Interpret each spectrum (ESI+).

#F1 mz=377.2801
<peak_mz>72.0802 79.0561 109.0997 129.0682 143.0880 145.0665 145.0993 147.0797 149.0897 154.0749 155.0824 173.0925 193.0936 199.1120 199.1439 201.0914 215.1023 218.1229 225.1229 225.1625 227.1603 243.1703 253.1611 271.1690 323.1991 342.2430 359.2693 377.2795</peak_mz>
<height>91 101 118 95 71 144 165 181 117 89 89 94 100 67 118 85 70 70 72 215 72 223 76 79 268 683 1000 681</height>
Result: Ion formula C22H37N2O3+; adduct and structure open. Confidence 0.91. It comes off at 1251 s.

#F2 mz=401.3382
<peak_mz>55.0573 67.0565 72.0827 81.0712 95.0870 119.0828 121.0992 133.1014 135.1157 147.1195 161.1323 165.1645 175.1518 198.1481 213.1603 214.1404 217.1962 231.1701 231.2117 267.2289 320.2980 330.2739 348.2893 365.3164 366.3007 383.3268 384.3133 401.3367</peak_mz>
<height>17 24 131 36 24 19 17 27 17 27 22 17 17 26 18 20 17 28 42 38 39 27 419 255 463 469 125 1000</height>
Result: C22H45N2O4+; most likely C22H44N2O4 as [M+H]+. No structure assigned. Class: Fatty Acyls. Confidence 0.97. It comes off at 1254 s.

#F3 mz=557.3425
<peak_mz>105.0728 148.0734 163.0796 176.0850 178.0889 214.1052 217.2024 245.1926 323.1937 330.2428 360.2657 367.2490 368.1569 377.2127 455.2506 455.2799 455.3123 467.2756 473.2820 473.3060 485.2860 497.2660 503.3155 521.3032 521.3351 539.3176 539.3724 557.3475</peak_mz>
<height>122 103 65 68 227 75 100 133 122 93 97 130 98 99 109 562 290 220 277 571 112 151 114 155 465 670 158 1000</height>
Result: Not annotated. It comes off at 1254 s.

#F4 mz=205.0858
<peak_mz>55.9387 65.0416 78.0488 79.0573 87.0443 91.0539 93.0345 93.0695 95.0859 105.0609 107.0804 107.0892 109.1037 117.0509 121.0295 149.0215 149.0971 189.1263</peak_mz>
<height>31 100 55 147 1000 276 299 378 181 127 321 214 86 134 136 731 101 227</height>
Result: Ion formula C12H13O3+; adduct and structure open. Confidence 0.96. It comes off at 1261 s.

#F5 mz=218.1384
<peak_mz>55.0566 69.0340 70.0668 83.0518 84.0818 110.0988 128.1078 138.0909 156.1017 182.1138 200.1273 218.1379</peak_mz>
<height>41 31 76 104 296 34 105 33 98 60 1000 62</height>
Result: Ion formula C10H20NO4+; adduct and structure open. Confidence 1.00. It comes off at 1261 s.

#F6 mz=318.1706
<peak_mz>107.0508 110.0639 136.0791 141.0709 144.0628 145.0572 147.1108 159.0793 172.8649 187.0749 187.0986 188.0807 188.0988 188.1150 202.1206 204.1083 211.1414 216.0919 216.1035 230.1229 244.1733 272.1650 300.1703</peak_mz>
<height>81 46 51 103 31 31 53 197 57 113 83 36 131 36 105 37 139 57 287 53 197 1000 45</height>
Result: Ion formula C18H24NO4+; adduct and structure open. Confidence 1.00. It comes off at 1271 s.

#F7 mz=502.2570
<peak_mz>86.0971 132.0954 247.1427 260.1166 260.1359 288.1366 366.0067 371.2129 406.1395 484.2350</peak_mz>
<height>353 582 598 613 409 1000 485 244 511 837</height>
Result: Unassigned. It comes off at 1277 s.

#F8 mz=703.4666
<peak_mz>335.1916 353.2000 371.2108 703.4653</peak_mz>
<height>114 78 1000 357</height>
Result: No confident match or formula. It comes off at 1285 s.

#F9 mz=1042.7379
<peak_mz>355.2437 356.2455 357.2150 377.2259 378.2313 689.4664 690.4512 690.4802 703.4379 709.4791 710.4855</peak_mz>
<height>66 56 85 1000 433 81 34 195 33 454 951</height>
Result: No confident match or formula. It comes off at 1286 s.

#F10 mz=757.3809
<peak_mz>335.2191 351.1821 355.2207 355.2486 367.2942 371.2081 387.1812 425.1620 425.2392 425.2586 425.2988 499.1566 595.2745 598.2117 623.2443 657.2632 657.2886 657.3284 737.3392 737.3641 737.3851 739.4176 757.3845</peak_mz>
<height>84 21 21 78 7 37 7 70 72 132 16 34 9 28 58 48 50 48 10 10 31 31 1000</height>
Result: Unassigned. It comes off at 1290 s.

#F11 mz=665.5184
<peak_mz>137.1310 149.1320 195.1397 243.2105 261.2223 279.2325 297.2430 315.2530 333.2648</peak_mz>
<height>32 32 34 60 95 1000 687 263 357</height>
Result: Ion formula C36H73O10+; adduct and structure open. Class: Fatty Acyls. Confidence 0.99. It comes off at 1304 s.

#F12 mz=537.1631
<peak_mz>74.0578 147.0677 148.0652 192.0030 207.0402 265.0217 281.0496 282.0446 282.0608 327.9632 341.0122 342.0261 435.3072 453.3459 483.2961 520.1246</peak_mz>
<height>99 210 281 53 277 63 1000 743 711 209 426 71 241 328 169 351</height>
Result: Unknown. It comes off at 1310 s.

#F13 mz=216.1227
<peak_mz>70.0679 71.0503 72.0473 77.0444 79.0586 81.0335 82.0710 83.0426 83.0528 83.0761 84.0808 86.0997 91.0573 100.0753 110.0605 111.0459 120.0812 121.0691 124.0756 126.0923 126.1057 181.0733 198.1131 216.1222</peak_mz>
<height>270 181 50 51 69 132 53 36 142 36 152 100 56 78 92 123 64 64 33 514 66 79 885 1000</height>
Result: Ion formula C10H18NO4+; adduct and structure open. Confidence 1.00. It comes off at 1319 s.

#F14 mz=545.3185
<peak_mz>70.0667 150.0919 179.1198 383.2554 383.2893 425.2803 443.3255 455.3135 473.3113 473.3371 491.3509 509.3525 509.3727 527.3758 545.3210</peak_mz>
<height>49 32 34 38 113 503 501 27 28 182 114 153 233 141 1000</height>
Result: Not annotated. It comes off at 1323 s.

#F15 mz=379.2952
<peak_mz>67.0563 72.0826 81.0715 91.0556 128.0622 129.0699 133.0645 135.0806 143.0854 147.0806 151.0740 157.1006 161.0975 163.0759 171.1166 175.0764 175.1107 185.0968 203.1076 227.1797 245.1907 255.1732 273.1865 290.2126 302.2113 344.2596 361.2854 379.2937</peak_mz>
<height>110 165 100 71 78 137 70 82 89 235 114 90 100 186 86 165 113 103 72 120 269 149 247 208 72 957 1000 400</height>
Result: Ion formula C22H39N2O3+; adduct and structure open. Confidence 0.99. It comes off at 1328 s.

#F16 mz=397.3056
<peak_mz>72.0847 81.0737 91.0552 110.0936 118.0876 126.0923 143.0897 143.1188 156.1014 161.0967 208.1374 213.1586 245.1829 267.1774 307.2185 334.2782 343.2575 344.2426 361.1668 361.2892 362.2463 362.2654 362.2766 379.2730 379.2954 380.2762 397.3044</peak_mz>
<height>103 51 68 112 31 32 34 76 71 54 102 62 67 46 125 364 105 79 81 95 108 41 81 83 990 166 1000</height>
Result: Ion formula C22H41N2O4+; adduct and structure open. Confidence 0.92. It comes off at 1336 s.

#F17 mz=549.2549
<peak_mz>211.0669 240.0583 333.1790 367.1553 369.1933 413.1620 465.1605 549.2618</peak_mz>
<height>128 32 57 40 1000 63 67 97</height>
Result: Unassigned. It comes off at 1353 s.

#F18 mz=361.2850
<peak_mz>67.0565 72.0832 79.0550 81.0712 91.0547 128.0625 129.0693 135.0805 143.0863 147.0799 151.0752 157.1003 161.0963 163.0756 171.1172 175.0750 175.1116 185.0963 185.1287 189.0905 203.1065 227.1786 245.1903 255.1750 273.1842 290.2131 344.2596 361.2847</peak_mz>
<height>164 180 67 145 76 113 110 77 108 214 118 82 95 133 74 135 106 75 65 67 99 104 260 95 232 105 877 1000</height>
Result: Ion formula C22H37N2O2+; adduct and structure open. Confidence 0.96. It comes off at 1358 s.

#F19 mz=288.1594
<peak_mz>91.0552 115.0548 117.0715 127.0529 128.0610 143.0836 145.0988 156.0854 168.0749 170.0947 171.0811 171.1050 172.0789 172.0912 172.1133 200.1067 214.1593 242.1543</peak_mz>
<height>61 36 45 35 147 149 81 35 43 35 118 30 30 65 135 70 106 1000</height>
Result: C17H22NO3+; most likely C17H21NO3 as [M+H]+. No structure assigned. Confidence 0.94. It comes off at 1365 s.

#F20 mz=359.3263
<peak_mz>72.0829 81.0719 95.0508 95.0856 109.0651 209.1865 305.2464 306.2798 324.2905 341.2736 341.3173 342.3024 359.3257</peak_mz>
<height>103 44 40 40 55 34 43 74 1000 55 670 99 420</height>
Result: C20H43N2O3+; most likely C20H42N2O3 as [M+H]+. No structure assigned. Confidence 0.86. It comes off at 1369 s.
Chance of each structure for C20H42N2O3 [M+H]+: 0.08 NCCCCNC(=O)CCCCCCCCC(O)CCCCCCO (in silico); 0.07 NCCCCNC(=O)CCCCCCCC(O)CCCCCCCO (in silico); 0.85 something else

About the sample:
Source given for the study: vinegar
Acquired on: Agilent 5977B,  TripleTOF5600
Material: commercial vinegar
Dataset: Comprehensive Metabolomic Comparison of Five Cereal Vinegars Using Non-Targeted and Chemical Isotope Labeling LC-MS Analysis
